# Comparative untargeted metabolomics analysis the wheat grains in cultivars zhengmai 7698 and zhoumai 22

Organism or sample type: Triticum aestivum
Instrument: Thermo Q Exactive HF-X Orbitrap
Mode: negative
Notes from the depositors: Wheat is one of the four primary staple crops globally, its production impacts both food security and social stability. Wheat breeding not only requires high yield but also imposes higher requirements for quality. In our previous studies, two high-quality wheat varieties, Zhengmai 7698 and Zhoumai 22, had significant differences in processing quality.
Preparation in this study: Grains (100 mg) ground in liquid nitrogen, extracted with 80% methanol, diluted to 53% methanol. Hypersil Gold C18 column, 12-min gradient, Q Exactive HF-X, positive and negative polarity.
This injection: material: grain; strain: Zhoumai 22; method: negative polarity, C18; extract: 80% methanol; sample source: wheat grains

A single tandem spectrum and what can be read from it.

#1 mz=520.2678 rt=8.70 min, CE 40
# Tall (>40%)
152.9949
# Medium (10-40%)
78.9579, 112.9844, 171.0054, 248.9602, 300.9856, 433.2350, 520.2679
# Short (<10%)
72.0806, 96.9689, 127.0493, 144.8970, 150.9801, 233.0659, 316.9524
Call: Composition C24H43NO9P-; not identified further. Class: Glycerophospholipids. Estimated probability 0.98.
Peak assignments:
- m/z 520.2679 C24H43NO9P- (precursor)
- m/z 171.0054 C3H8O6P-
- m/z 152.9949 C3H6O5P-
- m/z 78.9579 O3P-
